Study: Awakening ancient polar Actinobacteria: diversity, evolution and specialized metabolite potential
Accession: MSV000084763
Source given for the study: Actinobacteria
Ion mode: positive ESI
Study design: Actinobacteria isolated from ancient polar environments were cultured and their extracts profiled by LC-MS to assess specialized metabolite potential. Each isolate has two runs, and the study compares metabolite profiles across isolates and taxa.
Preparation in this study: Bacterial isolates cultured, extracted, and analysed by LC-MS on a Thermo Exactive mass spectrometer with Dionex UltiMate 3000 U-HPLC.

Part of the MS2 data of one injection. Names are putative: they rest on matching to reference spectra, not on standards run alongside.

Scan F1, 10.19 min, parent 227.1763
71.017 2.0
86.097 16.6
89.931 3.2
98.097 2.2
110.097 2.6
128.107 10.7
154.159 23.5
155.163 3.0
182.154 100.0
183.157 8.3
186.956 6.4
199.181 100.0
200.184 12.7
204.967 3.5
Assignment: Likely formula C12H22N2O2 ([M+H]+, ion C12H23N2O2+). Class: Carboxylic acids and derivatives.
Ranked candidates for C12H22N2O2 [M+H]+: Cyclo(L-leucyl-leucyl), CC(C)CC1NC(=O)C(CC(C)C)NC1=O 28%; Cyclo-(Leu-Ile), CCC(C)C1N=C(O)C(CC(C)C)N=C1O 14%; cyclo(L-isoleucyl-isoleucyl), CCC(C)C1NC(=O)C(C(C)CC)NC1=O 7%; not listed 51%
Peak formulas, by exact mass: 199.181 C11H23N2O+ (CO lost); 182.154 C11H20NO+ (CH3NO lost); 154.159 C10H20N+ (C2H3NO2 lost); 128.107 C7H14NO+ (C5H9NO lost); 86.097 C5H12N+

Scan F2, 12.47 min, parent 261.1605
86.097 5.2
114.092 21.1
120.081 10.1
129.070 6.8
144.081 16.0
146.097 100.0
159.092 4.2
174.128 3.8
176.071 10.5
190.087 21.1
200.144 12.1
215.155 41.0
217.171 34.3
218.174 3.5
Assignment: Formula only (level 4): ion C15H21N2O2+; adduct uncertain.
Peak formulas, by exact mass: 217.171 C14H21N2+ (CO2 lost); 215.155 C14H19N2+ (CH2O2 lost); 200.144 C14H18N+ (CH3NO2 lost); 190.087 C11H12NO2+ (C4H9N lost); 176.071 C10H10NO2+ (C5H11N lost); 159.092 C10H11N2+; 146.097 C10H12N+; 144.081 C10H10N+; 129.070 C10H9+; 120.081 C8H10N+; 114.092 C6H12NO+; 86.097 C5H12N+

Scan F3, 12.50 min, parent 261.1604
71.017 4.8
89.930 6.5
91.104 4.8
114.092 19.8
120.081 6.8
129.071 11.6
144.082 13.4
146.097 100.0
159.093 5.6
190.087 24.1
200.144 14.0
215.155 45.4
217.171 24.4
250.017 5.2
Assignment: The ion is best explained as C15H21N2O2+.
Peak formulas, by exact mass: 217.171 C14H21N2+ (CO2 lost); 215.155 C14H19N2+ (CH2O2 lost); 200.144 C14H18N+ (CH3NO2 lost); 190.087 C11H12NO2+ (C4H9N lost); 146.097 C10H12N+; 144.082 C10H10N+; 129.071 C10H9+; 120.081 C8H10N+; 114.092 C6H12NO+

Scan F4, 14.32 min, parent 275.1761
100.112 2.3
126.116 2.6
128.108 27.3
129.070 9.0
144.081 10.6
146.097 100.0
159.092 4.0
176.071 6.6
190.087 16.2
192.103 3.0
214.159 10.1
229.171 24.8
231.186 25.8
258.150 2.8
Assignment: Composition C16H23N2O2+; not identified further. This ion alone may not settle the call.
Peak formulas, by exact mass: 231.186 C15H23N2+ (CO2 lost); 229.171 C15H21N2+ (CH2O2 lost); 214.159 C15H20N+ (CH3NO2 lost); 190.087 C11H12NO2+ (C5H11N lost); 176.071 C10H10NO2+ (C6H13N lost); 146.097 C10H12N+; 144.081 C10H10N+; 129.070 C10H9+; 128.108 C7H14NO+

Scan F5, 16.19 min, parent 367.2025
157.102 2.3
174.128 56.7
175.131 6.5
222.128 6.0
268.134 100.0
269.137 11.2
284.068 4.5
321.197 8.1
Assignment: Likely formula C22H26N2O3 ([M+H]+, ion C22H27N2O3+). Class: Carboxylic acids and derivatives.
Ranked candidates for C22H26N2O3 [M+H]+: O=C(O)C(Cc1ccccc1)NC(Cc1ccccc1)C(=O)N1CCCC1 (in silico) 11%; CC(C)C(N)C(=O)N1Cc2ccccc2CC1C(=O)OCc1ccccc1 5%; not listed 84%
Peak formulas, by exact mass: 321.197 C21H25N2O+ (CH2O2 lost); 268.134 C17H18NO2+ (C5H9NO lost); 222.128 C16H16N+; 174.128 C12H16N+

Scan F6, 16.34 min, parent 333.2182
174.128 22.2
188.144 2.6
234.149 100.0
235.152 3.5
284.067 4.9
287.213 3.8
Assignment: Likely formula C19H28N2O3 ([M+H]+, ion C19H29N2O3+). Class: Carboxylic acids and derivatives.
Ranked candidates for C19H28N2O3 [M+H]+: CC(C)CC(NC(Cc1ccccc1)C(=O)N1CCCC1)C(=O)O (in silico) 13%; not listed 87%
Peak formulas, by exact mass: 234.149 C14H20NO2+ (C5H9NO lost); 174.128 C12H16N+

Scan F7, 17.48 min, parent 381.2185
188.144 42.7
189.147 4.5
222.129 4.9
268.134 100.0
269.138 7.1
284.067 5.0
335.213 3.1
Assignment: Likely formula C23H28N2O3 ([M+H]+, ion C23H29N2O3+). Class: Carboxylic acids and derivatives.
Peak formulas, by exact mass: 268.134 C17H18NO2+; 222.129 C16H16N+; 188.144 C13H18N+

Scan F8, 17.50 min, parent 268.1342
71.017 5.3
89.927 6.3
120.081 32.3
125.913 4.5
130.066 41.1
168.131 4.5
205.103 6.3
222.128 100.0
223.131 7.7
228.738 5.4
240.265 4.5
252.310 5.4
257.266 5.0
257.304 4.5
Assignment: Composition C17H18NO2+; not identified further. May be an in-source fragment.
Peak formulas, by exact mass: 222.128 C16H16N+ (CH2O2 lost); 130.066 C9H8N+; 120.081 C8H10N+

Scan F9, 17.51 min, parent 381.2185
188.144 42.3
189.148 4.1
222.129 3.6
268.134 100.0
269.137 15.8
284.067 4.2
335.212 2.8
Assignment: Likely formula C23H28N2O3 ([M+H]+, ion C23H29N2O3+). Class: Carboxylic acids and derivatives.
Peak formulas, by exact mass: 268.134 C17H18NO2+; 188.144 C13H18N+

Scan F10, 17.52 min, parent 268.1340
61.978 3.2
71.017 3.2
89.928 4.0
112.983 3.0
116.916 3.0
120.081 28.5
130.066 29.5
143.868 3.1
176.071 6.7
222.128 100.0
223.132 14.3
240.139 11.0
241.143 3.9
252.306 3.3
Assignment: Composition C17H18NO2+; not identified further. May be an in-source fragment.
Peak formulas, by exact mass: 240.139 C16H18NO+ (CO lost); 222.128 C16H16N+ (CH2O2 lost); 176.071 C10H10NO2+ (C7H8 lost); 130.066 C9H8N+; 120.081 C8H10N+

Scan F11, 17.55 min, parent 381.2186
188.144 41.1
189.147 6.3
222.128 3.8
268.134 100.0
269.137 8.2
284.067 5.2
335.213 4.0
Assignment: Likely formula C23H28N2O3 ([M+H]+, ion C23H29N2O3+). Class: Carboxylic acids and derivatives.
Peak formulas, by exact mass: 268.134 C17H18NO2+; 188.144 C13H18N+

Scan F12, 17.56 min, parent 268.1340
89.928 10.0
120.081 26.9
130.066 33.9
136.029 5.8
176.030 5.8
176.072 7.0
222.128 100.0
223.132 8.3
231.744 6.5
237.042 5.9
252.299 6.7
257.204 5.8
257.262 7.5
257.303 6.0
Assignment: Composition C17H18NO2+; not identified further. May be an in-source fragment.
Peak formulas, by exact mass: 222.128 C16H16N+ (CH2O2 lost); 176.072 C10H10NO2+ (C7H8 lost); 130.066 C9H8N+; 120.081 C8H10N+

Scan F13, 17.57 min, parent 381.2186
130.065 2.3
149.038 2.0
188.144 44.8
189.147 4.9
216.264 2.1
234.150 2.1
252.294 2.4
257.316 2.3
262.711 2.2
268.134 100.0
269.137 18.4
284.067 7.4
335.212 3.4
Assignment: Likely formula C23H28N2O3 ([M+H]+, ion C23H29N2O3+). Class: Carboxylic acids and derivatives.
Peak formulas, by exact mass: 268.134 C17H18NO2+; 188.144 C13H18N+

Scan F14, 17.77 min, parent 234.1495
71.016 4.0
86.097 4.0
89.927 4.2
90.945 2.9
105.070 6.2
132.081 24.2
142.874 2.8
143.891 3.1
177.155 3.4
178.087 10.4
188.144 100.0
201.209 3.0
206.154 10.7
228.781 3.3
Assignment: Composition C14H20NO2+; not identified further.
Peak formulas, by exact mass: 206.154 C13H20NO+ (CO lost); 188.144 C13H18N+ (CH2O2 lost); 178.087 C10H12NO2+ (C4H8 lost); 132.081 C9H10N+; 105.070 C8H9+

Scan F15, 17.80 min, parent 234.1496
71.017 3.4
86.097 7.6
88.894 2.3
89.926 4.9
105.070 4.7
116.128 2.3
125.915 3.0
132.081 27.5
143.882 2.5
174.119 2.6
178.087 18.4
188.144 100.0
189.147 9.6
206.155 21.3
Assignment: Composition C14H20NO2+; not identified further.
Peak formulas, by exact mass: 206.155 C13H20NO+ (CO lost); 188.144 C13H18N+ (CH2O2 lost); 178.087 C10H12NO2+ (C4H8 lost); 132.081 C9H10N+; 105.070 C8H9+; 86.097 C5H12N+

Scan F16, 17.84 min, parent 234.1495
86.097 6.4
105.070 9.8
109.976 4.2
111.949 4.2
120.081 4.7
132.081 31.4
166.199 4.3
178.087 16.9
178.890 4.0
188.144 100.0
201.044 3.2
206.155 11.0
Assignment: Composition C14H20NO2+; not identified further.
Peak formulas, by exact mass: 206.155 C13H20NO+ (CO lost); 188.144 C13H18N+ (CH2O2 lost); 178.087 C10H12NO2+ (C4H8 lost); 132.081 C9H10N+; 120.081 C8H10N+; 105.070 C8H9+; 86.097 C5H12N+

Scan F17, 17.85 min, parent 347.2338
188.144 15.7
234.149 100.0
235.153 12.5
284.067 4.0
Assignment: Likely formula C20H30N2O3 ([M+H]+, ion C20H31N2O3+). Class: Carboxylic acids and derivatives.
Ranked candidates for C20H30N2O3 [M+H]+: CC(C)CC(NC(Cc1ccccc1)C(=O)N1CCCCC1)C(=O)O (in silico) 11%; not listed 89%
Peak formulas, by exact mass: 234.149 C14H20NO2+; 188.144 C13H18N+

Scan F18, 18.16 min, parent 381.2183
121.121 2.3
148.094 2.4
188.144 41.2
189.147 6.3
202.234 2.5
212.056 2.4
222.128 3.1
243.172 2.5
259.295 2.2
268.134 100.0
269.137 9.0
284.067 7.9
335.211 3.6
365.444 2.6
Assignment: Likely formula C23H28N2O3 ([M+H]+, ion C23H29N2O3+). Class: Carboxylic acids and derivatives.
Peak formulas, by exact mass: 268.134 C17H18NO2+; 188.144 C13H18N+

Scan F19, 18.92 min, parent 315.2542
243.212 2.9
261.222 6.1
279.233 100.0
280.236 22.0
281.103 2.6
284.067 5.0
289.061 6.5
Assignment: Likely formula C18H34O4 ([M+H]+, ion C18H35O4+).
Peak formulas, by exact mass: 279.233 C18H31O2+ (2 H2O lost); 261.222 C18H29O+ (3 H2O lost)

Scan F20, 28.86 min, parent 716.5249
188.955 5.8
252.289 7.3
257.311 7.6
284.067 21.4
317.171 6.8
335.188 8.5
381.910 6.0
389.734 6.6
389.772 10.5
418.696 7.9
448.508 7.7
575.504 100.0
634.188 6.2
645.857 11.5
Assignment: Fragments are those of a phosphatidylethanolamine. Mass fits PE 34:2, C39H74NO8P, as [M+H]+.
Peak formulas, by exact mass: 575.504 C37H67O4+

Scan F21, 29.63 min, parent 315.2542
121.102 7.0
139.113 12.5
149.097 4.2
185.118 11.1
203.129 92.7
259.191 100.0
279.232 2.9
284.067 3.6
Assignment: Dibutyl sebacate, C18H34O4, [M+H]+, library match (level 2). SMILES CCCCOC(=O)CCCCCCCCC(=O)OCCCC. Class: Lipids and lipid-like molecules / Fatty Acyls.
Peak formulas, by exact mass: 259.191 C14H27O4+ from *OC(=O)CCCCCCCCC(=O)OCCCC; 203.129 C10H19O4+; 185.118 C10H17O3+; 149.097 C10H13O+; 139.113 C9H15O+; 121.102 C9H13+

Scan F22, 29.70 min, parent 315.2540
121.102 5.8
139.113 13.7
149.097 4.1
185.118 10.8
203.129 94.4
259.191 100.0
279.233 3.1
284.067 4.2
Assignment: [M+H]+, C18H34O4, CCCCOC(=O)CCCCCCCCC(=O)OCCCC, Dibutyl sebacate [level 2]. (Fatty Acyls).
Peak formulas, by exact mass: 259.191 C14H27O4+ from *OC(=O)CCCCCCCCC(=O)OCCCC; 203.129 C10H19O4+; 185.118 C10H17O3+; 149.097 C10H13O+; 139.113 C9H15O+; 121.102 C9H13+

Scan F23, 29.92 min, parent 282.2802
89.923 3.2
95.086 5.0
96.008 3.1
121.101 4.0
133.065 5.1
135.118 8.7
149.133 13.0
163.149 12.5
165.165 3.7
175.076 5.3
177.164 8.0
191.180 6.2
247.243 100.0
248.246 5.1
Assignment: Composition C18H36NO+; not identified further.
Peak formulas, by exact mass: 247.243 C18H31+ (H2O + NH3 lost); 149.133 C11H17+; 135.118 C10H15+; 121.101 C9H13+; 95.086 C7H11+

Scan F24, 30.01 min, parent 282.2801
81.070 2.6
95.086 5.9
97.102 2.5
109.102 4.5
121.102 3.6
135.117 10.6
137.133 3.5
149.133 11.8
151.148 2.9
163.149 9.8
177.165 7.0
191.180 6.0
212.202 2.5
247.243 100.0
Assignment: Composition C18H36NO+; not identified further. Class: Fatty Acyls.
Peak formulas, by exact mass: 247.243 C18H31+ (H2O + NH3 lost); 149.133 C11H17+; 135.117 C10H15+; 109.102 C8H13+; 95.086 C7H11+

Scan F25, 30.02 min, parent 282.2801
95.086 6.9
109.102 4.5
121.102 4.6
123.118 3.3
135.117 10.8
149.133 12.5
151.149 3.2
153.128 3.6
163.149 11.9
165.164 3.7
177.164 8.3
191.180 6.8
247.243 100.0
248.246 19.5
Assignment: Composition C18H36NO+; not identified further. Class: Fatty Acyls.
Peak formulas, by exact mass: 247.243 C18H31+ (H2O + NH3 lost); 149.133 C11H17+; 135.117 C10H15+; 121.102 C9H13+; 109.102 C8H13+; 95.086 C7H11+

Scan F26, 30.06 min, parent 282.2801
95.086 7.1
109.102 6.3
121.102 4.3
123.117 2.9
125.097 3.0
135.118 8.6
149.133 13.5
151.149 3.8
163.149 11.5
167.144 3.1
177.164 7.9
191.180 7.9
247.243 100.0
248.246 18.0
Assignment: Composition C18H36NO+; not identified further. Class: Fatty Acyls.
Peak formulas, by exact mass: 247.243 C18H31+ (H2O + NH3 lost); 149.133 C11H17+; 135.118 C10H15+; 121.102 C9H13+; 109.102 C8H13+; 95.086 C7H11+

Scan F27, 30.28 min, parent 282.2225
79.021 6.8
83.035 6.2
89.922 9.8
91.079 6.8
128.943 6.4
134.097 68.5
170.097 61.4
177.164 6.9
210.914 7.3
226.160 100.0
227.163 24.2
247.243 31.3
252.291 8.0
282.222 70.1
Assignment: Likely formula C20H27N ([M+H]+, ion C20H28N+). Class: Benzene and substituted derivatives.
Ranked candidates for C20H27N [M+H]+: DBDPA, CC(C)(C)c1ccc(Nc2ccc(C(C)(C)C)cc2)cc1 28%; not listed 72%
Peak formulas, by exact mass: 282.222 C20H28N+ (precursor); 226.160 C16H20N+ (C4H8 lost); 177.164 C13H21+; 170.097 C12H12N+; 134.097 C9H12N+

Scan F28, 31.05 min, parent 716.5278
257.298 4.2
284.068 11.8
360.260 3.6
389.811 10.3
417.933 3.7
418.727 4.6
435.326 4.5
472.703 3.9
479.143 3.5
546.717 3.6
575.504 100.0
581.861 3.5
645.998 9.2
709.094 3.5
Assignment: Fragments are those of a phosphatidylethanolamine. Mass fits PE 34:2, C39H74NO8P, as [M+H]+.
Peak formulas, by exact mass: 575.504 C37H67O4+; 435.326 C23H48O5P+

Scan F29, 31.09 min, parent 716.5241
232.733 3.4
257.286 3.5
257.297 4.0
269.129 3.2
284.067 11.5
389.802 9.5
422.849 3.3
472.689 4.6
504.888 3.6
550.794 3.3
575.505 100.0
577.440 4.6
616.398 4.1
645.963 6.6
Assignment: Level 3: PE 34:2 | C39H74NO8P | [M+H]+.
Peak formulas, by exact mass: 616.398 C32H59NO8P+; 575.505 C37H67O4+
